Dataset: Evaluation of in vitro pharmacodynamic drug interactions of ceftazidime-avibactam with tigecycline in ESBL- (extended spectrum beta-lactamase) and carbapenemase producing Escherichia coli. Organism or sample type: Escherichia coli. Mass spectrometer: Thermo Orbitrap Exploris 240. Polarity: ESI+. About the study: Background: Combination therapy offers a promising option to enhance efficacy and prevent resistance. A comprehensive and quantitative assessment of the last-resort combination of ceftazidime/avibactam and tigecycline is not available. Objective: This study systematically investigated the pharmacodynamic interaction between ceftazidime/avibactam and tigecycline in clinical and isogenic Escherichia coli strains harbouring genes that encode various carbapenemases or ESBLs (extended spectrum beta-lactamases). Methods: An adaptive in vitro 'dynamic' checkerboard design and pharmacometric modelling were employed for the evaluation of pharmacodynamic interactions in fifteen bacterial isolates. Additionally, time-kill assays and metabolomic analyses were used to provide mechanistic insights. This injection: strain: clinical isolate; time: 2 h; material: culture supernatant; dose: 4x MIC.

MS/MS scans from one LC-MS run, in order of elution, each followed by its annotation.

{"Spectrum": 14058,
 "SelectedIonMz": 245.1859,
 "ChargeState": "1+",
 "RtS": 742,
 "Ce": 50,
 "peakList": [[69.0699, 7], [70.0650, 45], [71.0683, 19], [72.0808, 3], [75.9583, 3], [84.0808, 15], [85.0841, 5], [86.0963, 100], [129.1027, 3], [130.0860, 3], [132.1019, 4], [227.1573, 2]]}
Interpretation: Likely formula C12H24N2O3 ([M+H]+, ion C12H25N2O3+). Confidence 0.95.
Peaks: m/z 69.0699 C5H9+ | m/z 70.0650 C4H8N+ | m/z 84.0808 C5H10N+ | m/z 86.0963 C5H12N+ | m/z 132.1019 C6H14NO2+

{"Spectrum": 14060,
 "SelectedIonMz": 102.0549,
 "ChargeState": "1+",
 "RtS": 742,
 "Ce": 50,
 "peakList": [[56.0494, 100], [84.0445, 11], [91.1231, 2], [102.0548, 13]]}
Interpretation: Composition C4H8NO2+; not identified further. Possibly formed in the source. Confidence 1.00.
Peaks: m/z 56.0494 C3H6N+ loss of CH2O2 | m/z 84.0445 C4H6NO+ loss of H2O | m/z 102.0548 C4H8NO2+ precursor

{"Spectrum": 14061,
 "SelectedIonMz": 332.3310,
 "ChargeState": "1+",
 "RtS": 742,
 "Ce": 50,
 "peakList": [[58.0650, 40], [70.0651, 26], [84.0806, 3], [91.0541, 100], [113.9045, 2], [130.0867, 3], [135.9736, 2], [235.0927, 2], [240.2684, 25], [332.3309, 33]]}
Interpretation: Composition C23H42N+; not identified further. Confidence 1.00.
Peaks: m/z 58.0650 C3H8N+ | m/z 70.0651 C4H8N+ | m/z 91.0541 C7H7+ | m/z 240.2684 C16H34N+ loss of C7H8 | m/z 332.3309 C23H42N+ precursor

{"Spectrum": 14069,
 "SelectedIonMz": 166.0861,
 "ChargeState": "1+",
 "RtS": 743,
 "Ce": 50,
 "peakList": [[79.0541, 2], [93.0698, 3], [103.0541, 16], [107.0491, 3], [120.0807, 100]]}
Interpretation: Level 2: Phenylalanine | C9H11NO2 | [M+H]+ | NC(Cc1ccccc1)C(=O)O.
Peaks: m/z 79.0541 C6H7+ loss of C3H5NO2 | m/z 93.0698 C7H9+ loss of C2H3NO2 | m/z 103.0541 C8H7+ loss of CH5NO2 | m/z 107.0491 C7H7O+ loss of C2H5NO | m/z 120.0807 C8H10N+ loss of CH2O2

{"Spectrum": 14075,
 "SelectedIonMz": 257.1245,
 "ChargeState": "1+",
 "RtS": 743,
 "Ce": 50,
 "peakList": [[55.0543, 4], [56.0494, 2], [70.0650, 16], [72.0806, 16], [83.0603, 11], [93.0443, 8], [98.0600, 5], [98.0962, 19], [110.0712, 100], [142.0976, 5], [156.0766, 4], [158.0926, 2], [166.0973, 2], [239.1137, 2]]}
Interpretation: Likely formula C10H16N4O4 ([M+H]+, ion C10H17N4O4+). Confidence 0.98.
Candidates for C10H16N4O4 [M+H]+, with the chance of each: Histidylthreonine, CC(O)C(NC(=O)C(N)Cc1c[nH]cn1)C(=O)O (42%) | Thr-His, CC(O)C(N)C(=O)NC(Cc1cnc[nH]1)C(=O)O (7%) | not listed (51%)
Peaks: m/z 70.0650 C4H8N+ | m/z 72.0806 C4H10N+ | m/z 83.0603 C4H7N2+ | m/z 93.0443 C5H5N2+ | m/z 98.0600 C5H8NO+ | m/z 98.0962 C6H12N+ | m/z 110.0712 C5H8N3+ | m/z 142.0976 C6H12N3O+ | m/z 156.0766 C6H10N3O2+

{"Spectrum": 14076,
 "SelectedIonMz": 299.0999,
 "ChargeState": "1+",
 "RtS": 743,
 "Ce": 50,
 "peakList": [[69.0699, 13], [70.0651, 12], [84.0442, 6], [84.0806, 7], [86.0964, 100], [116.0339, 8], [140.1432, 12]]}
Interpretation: Likely formula C9H19N2O7P ([M+H]+, ion C9H20N2O7P+). Confidence 0.96.
Candidates for C9H19N2O7P [M+H]+, with the chance of each: CCC(C)C(N)C(=O)NC(COP(=O)(O)O)C(=O)O (in silico) (19%) | CC(C)CC(N)C(=O)NC(COP(=O)(O)O)C(=O)O (in silico) (4%) | not listed (77%)
Peaks: m/z 69.0699 C5H9+ | m/z 70.0651 C4H8N+ | m/z 84.0442 C4H6NO+ | m/z 84.0806 C5H10N+ | m/z 86.0964 C5H12N+ | m/z 116.0339 C4H6NO3+ | m/z 140.1432 C9H18N+

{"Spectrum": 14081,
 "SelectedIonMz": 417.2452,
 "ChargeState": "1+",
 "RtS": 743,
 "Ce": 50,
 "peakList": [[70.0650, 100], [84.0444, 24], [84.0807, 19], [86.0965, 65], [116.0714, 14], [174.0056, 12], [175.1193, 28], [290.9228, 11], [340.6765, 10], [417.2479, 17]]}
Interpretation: Likely formula C17H32N6O6 ([M+H]+, ion C17H33N6O6+). Confidence 0.92.
Peaks: m/z 70.0650 C4H8N+ | m/z 84.0444 C4H6NO+ | m/z 84.0807 C5H10N+ | m/z 86.0965 C5H12N+ | m/z 116.0714 C5H10NO2+ | m/z 175.1193 C6H15N4O2+ | m/z 417.2479 C17H33N6O6+ precursor

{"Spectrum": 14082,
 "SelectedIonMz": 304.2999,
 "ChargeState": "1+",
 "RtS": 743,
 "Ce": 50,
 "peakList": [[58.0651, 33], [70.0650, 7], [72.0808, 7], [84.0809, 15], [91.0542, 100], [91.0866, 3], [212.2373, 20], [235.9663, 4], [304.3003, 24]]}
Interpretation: Benzododecinium, CCCCCCCCCCCC[N+](C)(C)Cc1ccccc1 or a close isomer (C21H38N, [M]+). Class: Benzene and substituted derivatives. Confidence 0.95.
Candidates for C21H38N [M]+, with the chance of each: Benzododecinium, CCCCCCCCCCCC[N+](C)(C)Cc1ccccc1 (95%) | not listed (5%)
Peaks: m/z 58.0651 C3H8N+ | m/z 70.0650 C4H8N+ | m/z 72.0808 C4H10N+ | m/z 84.0809 C5H10N+ | m/z 91.0542 C7H7+ | m/z 212.2373 C14H30N+ loss of C7H8 | m/z 304.3003 C21H38N+ precursor

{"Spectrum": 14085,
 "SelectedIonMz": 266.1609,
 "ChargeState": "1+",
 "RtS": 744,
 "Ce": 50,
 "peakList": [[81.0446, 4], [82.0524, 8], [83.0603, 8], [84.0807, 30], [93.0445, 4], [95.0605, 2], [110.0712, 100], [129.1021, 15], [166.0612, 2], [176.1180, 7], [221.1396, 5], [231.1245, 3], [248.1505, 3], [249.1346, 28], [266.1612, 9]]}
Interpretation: Composition C12H20N5O2+; not identified further. Class: Carboxylic acids and derivatives. Confidence 0.95.
Peaks: m/z 83.0603 C4H7N2+ | m/z 84.0807 C5H10N+ | m/z 93.0445 C5H5N2+ | m/z 110.0712 C5H8N3+ | m/z 129.1021 C6H13N2O+ | m/z 176.1180 C10H14N3+ loss of C2H6N2O2 | m/z 249.1346 C12H17N4O2+ loss of NH3 | m/z 266.1612 C12H20N5O2+ precursor

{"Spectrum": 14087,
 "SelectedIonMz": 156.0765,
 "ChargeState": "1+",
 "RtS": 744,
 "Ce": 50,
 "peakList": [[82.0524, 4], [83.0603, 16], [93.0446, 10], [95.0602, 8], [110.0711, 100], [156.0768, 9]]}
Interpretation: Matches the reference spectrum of histidine. Formula C6H9N3O2, ion [M+H]+, structure NC(Cc1cnc[nH]1)C(=O)O.
Peaks: m/z 83.0603 C4H7N2+ loss of C2H3NO2 | m/z 93.0446 C5H5N2+ loss of CH5NO2 | m/z 95.0602 C5H7N2+ loss of CH3NO2 | m/z 110.0711 C5H8N3+ histidine immonium | m/z 156.0768 C6H10N3O2+ precursor

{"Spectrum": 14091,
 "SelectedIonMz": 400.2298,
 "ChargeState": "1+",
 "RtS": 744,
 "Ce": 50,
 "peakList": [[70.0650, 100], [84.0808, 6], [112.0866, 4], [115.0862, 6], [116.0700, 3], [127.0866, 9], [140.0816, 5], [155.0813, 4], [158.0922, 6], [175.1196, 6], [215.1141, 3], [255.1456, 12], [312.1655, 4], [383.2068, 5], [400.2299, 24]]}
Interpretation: Likely formula C16H29N7O5 ([M+H]+, ion C16H30N7O5+). Confidence 0.99.
Peaks: m/z 70.0650 C4H8N+ | m/z 84.0808 C5H10N+ | m/z 112.0866 C5H10N3+ | m/z 115.0862 C5H11N2O+ | m/z 127.0866 C6H11N2O+ | m/z 140.0816 C6H10N3O+ | m/z 158.0922 C6H12N3O2+ | m/z 175.1196 C6H15N4O2+ | m/z 255.1456 C11H19N4O3+ | m/z 400.2299 C16H30N7O5+ precursor

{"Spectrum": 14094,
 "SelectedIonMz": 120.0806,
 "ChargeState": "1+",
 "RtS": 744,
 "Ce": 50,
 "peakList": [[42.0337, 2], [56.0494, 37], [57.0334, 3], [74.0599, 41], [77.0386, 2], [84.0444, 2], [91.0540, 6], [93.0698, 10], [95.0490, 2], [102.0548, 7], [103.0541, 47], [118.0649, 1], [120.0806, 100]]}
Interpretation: Composition C8H10N+; not identified further. Possibly formed in the source. Confidence 1.00.
Peaks: m/z 56.0494 C3H6N+ loss of C5H4 | m/z 77.0386 C6H5+ loss of C2H5N | m/z 91.0540 C7H7+ loss of CH3N | m/z 93.0698 C7H9+ loss of HCN | m/z 103.0541 C8H7+ loss of NH3 | m/z 120.0806 C8H10N+ precursor

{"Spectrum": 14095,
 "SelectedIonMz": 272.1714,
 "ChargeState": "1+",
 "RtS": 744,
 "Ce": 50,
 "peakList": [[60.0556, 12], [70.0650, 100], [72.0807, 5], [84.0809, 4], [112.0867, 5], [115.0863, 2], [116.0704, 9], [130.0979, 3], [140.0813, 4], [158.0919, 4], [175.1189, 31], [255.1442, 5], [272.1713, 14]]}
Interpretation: Likely formula C11H21N5O3 ([M+H]+, ion C11H22N5O3+). Confidence 0.98.
Candidates for C11H21N5O3 [M+H]+, with the chance of each: NC(N)=NCCCC(N)C(=O)N1CCCC1C(=O)O (40%) | Prolylarginine, N=C(N)NCCCC(NC(=O)C1CCCN1)C(=O)O (7%) | not listed (53%)
Peaks: m/z 70.0650 C4H8N+ | m/z 72.0807 C4H10N+ | m/z 112.0867 C5H10N3+ | m/z 116.0704 C5H10NO2+ | m/z 140.0813 C6H10N3O+ | m/z 158.0919 C6H12N3O2+ | m/z 175.1189 C6H15N4O2+ loss of C5H7NO | m/z 255.1442 C11H19N4O3+ loss of NH3 | m/z 272.1713 C11H22N5O3+ precursor

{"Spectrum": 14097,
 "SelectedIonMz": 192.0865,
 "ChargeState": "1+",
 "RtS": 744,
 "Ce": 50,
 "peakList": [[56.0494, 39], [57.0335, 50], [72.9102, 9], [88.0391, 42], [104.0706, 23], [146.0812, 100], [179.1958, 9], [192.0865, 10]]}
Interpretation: Likely formula C7H13NO5 ([M+H]+, ion C7H14NO5+). Confidence 0.97.
Candidates for C7H13NO5 [M+H]+, with the chance of each: CC1(C(=O)O)NC(CO)(CO)CO1 (34%) | not listed (66%)
Peaks: m/z 56.0494 C3H6N+ | m/z 57.0335 C3H5O+ | m/z 88.0391 C3H6NO2+ | m/z 104.0706 C4H10NO2+ loss of C3H4O3 | m/z 146.0812 C6H12NO3+ loss of CH2O2 | m/z 192.0865 C7H14NO5+ precursor

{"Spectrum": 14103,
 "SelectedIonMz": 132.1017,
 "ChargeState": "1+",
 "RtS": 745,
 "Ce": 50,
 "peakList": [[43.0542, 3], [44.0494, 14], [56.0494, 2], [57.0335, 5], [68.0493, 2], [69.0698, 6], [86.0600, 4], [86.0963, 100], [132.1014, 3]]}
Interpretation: Level 3: C6H13NO2 | [M+H]+ | Leucine or isomer | CC(C)CC(N)C(=O)O Alternative with the same formula: Norleucine (CCCCC(N)C(=O)O).
Peaks: m/z 43.0542 C3H7+ loss of C3H7NO2 | m/z 44.0494 C2H6N+ loss of C4H8O2 | m/z 69.0698 C5H9+ loss of CH5NO2 | m/z 86.0963 C5H12N+ loss of CH2O2 | m/z 132.1014 C6H14NO2+ precursor

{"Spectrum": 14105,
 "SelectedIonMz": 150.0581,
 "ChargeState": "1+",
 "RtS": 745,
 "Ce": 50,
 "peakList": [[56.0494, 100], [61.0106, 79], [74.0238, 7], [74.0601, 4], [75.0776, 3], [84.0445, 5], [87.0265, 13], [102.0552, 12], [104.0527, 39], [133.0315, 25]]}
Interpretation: [M+H]+, C5H11NO2S, CSCCC(N)C(=O)O, Methionine [level 2].
Peaks: m/z 56.0494 C3H6N+ loss of C2H6O2S | m/z 61.0106 C2H5S+ loss of C3H7NO2 | m/z 74.0238 C2H4NO2+ loss of C3H8S | m/z 74.0601 C3H8NO+ loss of C2H4OS | m/z 84.0445 C4H6NO+ loss of CH6OS | m/z 87.0265 C4H7S+ loss of CH5NO2 | m/z 102.0552 C4H8NO2+ loss of CH4S | m/z 104.0527 C4H10NS+ loss of CH2O2 | m/z 133.0315 C5H9O2S+ loss of NH3

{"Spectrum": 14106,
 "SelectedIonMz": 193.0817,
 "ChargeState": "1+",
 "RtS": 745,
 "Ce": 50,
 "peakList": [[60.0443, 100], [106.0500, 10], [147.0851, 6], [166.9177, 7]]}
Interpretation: Composition C6H13N2O5+; not identified further. Confidence 0.99.
Candidates for C6H12N2O5 [M+H]+, with the chance of each: H-ser-ser-oh, NC(CO)C(=O)NC(CO)C(=O)O (37%) | not listed (63%)
Peaks: m/z 60.0443 C2H6NO+ | m/z 106.0500 C3H8NO3+ loss of C3H5NO2

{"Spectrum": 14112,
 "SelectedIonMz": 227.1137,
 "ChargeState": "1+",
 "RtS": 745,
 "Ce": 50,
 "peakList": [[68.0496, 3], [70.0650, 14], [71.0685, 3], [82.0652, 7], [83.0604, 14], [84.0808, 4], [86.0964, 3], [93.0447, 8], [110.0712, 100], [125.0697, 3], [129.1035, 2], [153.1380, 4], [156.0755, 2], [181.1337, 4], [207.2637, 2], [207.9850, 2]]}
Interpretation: Likely formula C9H14N4O3 ([M+H]+, ion C9H15N4O3+). Confidence 0.99.
Candidates for C9H14N4O3 [M+H]+, with the chance of each: CC(NC(=O)C(N)Cc1cnc[nH]1)C(=O)O (12%) | Alanylhistidine, CC(N)C(=O)NC(Cc1cnc[nH]1)C(=O)O (3%) | not listed (85%)
Peaks: m/z 70.0650 C4H8N+ | m/z 82.0652 C5H8N+ | m/z 83.0604 C4H7N2+ | m/z 84.0808 C5H10N+ | m/z 93.0447 C5H5N2+ | m/z 110.0712 C5H8N3+

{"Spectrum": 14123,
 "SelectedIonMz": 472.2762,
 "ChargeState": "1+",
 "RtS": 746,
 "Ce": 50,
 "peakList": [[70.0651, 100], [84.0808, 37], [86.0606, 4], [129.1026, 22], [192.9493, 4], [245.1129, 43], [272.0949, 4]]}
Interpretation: Likely formula C21H37N5O7 ([M+H]+, ion C21H38N5O7+). Confidence 1.00.
Candidates for C21H37N5O7 [M+H]+, with the chance of each: CC(C)C(NC(=O)C(N)CCCCN)C(=O)N1CCCC1C(=O)NC(CCC(=O)O)C(=O)O (in silico) (20%) | not listed (80%)
Peaks: m/z 70.0651 C4H8N+ | m/z 84.0808 C5H10N+ | m/z 86.0606 C4H8NO+ | m/z 129.1026 C6H13N2O+ | m/z 245.1129 C10H17N2O5+

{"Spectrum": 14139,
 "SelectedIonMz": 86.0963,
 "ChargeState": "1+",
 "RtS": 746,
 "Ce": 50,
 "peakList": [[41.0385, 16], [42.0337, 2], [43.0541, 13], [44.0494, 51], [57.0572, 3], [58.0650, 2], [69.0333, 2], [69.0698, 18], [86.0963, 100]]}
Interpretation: Composition C5H12N+; not identified further. Confidence 1.00.
Peaks: m/z 41.0385 C3H5+ loss of C2H7N | m/z 43.0541 C3H7+ loss of C2H5N | m/z 44.0494 C2H6N+ loss of C3H6 | m/z 58.0650 C3H8N+ loss of C2H4 | m/z 69.0698 C5H9+ loss of NH3 | m/z 86.0963 C5H12N+ precursor

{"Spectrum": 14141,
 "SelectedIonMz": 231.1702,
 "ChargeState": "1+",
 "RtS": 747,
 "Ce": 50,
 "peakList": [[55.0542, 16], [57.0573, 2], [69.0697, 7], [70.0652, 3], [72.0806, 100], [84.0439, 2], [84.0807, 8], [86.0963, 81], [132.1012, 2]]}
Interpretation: [M+H]+ of ValylIsoleucine (C11H22N2O3); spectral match. CCC(C)C(NC(=O)C(N)C(C)C)C(=O)O Isomers are not excluded.
Peaks: m/z 55.0542 C4H7+ | m/z 70.0652 C4H8N+ | m/z 72.0806 C4H10N+ | m/z 84.0807 C5H10N+ | m/z 86.0963 C5H12N+ | m/z 132.1012 C6H14NO2+ loss of C5H9NO

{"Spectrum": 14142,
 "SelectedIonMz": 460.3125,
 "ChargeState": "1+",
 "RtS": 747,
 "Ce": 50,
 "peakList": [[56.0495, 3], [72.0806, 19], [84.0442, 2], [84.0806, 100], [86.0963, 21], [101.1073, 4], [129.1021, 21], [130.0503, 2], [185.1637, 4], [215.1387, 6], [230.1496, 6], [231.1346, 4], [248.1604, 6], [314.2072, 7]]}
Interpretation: Likely formula C21H41N5O6 ([M+H]+, ion C21H42N5O6+). Confidence 0.97.
Peaks: m/z 72.0806 C4H10N+ | m/z 84.0806 C5H10N+ | m/z 86.0963 C5H12N+ | m/z 129.1021 C6H13N2O+ | m/z 215.1387 C10H19N2O3+ | m/z 230.1496 C10H20N3O3+ | m/z 248.1604 C10H22N3O4+ | m/z 314.2072 C15H28N3O4+
